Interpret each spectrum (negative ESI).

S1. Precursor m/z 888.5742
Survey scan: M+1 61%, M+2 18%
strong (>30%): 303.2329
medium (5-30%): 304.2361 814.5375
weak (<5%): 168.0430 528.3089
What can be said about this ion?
PC 20:4_20:4, C48H80NO8P, [M+CH3COO]-; phosphatidylcholine by its class-specific fragments. Retention 8.0 min. Energy setting: 30.
Assigned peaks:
  303.2329: C20H31O2-
  528.3089: C27H47NO7P-
  814.5375: C47H77NO8P- (loss of C3H6O2)

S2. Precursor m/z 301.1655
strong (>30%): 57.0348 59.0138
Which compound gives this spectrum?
The ion is C15H25O6-. Confidence 0.99. Retention 7.9 min. Energy setting: 30.
Assigned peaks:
  57.0348: C3H5O-
  59.0138: C2H3O2-

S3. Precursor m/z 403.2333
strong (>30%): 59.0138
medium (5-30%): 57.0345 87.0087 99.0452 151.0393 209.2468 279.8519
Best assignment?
The ion is C20H35O8-. Confidence 0.96. Retention 7.9 min. Energy setting: 30.
Assigned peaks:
  57.0345: C3H5O-
  59.0138: C2H3O2-
  87.0087: C3H3O3-
  99.0452: C5H7O2-
  151.0393: C8H7O3-

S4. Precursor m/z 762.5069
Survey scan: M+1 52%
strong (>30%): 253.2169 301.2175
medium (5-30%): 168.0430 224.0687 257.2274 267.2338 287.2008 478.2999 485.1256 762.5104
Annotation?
C43H73NO8P-; most likely C43H74NO8P as [M-H]-. No structure assigned. Likely class: Glycerophospholipids. Confidence 0.99. Retention 7.9 min. Energy setting: 30.
Chance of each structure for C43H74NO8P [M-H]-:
  CCC=CCC=CCC=CCC=CCC=CCCCC(=O)OC(COC(=O)CCCCCCCC=CCCCCCC)COP(=O)(O)OCCN(C)C: 0.30
  CCC=CCC=CCC=CCC=CCC=CCCCC(=O)OCC(COP(=O)(O)OCCN(C)C)OC(=O)CCCCCCCC=CCCCCCC: 0.18
  not listed: 0.52
Assigned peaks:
  168.0430: C4H11NO4P-
  224.0687: C7H15NO5P-
  253.2169: C16H29O2-
  257.2274: C19H29-
  267.2338: C17H31O2-
  287.2008: C19H27O2-
  301.2175: C20H29O2-
  762.5104: C43H73NO8P- precursor

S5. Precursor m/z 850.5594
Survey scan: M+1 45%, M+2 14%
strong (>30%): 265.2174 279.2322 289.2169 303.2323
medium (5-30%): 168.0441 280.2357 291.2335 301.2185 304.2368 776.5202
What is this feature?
Level 3: PC 37:6 | C45H78NO8P | [M+CH3COO]-. Retention 8.0 min. Energy setting: 30.
Assigned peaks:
  265.2174: C17H29O2-
  279.2322: C18H31O2-
  289.2169: C19H29O2-
  291.2335: C19H31O2-
  303.2323: C20H31O2-

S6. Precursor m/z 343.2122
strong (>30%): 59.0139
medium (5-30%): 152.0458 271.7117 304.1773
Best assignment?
The ion is C18H31O6-. Confidence 0.94. Retention 7.9 min. Energy setting: 30.
Assigned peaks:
  59.0139: C2H3O2-

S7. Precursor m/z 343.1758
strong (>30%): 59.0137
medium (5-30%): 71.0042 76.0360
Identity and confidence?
The ion is C17H27O7-. Confidence 0.97. Retention 7.9 min. Energy setting: 30.
Assigned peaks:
  59.0137: C2H3O2-

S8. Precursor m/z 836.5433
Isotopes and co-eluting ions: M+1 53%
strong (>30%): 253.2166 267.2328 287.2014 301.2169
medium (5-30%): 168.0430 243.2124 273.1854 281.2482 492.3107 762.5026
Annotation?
The ion is C46H79NO10P-. Likely class: Glycerophospholipids. Confidence 0.98. Retention 7.9 min. Energy setting: 30.
Assigned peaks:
  168.0430: C4H11NO4P-
  243.2124: C18H27-
  253.2166: C16H29O2-
  267.2328: C17H31O2-
  273.1854: C18H25O2-
  281.2482: C18H33O2-
  287.2014: C19H27O2-
  301.2169: C20H29O2-
  492.3107: C24H47NO7P-

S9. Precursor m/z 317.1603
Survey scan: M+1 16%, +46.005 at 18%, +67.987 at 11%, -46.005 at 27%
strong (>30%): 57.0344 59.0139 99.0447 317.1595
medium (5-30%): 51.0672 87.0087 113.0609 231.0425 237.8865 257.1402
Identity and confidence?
The ion is C15H25O7-. Confidence 0.92. Retention 7.9 min. Energy setting: 30.
Assigned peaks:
  57.0344: C3H5O-
  59.0139: C2H3O2-
  87.0087: C3H3O3-
  99.0447: C5H7O2-
  113.0609: C6H9O2-
  257.1402: C13H21O5- (loss of C2H4O2)
  317.1595: C15H25O7- precursor

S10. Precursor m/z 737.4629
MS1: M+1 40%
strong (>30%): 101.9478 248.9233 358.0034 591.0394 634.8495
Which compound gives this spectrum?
No confident match or formula. Retention 8.0 min. Energy setting: 30.

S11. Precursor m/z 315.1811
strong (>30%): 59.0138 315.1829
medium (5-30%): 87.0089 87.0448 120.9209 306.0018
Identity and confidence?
The ion is C16H27O6-. Confidence 0.99. Retention 7.9 min. Energy setting: 30.
Assigned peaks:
  59.0138: C2H3O2-
  87.0089: C3H3O3-
  87.0448: C4H7O2-
  315.1829: C16H27O6- precursor

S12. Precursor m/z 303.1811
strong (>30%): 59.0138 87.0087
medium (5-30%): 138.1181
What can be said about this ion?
The ion is C15H27O6-. Confidence 0.94. Retention 8.0 min. Energy setting: 30.
Assigned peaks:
  59.0138: C2H3O2-
  87.0087: C3H3O3-

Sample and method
Source: Caenorhabditis elegans
Mass spectrometer: Thermo Orbitrap ID-X Tribrid
Study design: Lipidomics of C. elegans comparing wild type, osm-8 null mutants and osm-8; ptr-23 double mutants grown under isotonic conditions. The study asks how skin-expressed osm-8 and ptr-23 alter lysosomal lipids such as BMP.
Medium: NGM plates with OP50, 51 mM NaCl
Time: day 1 adult
Material: whole worms (day 1 adults)
Genotype: wild type
Method: negative mode lipidomics, C18
Study: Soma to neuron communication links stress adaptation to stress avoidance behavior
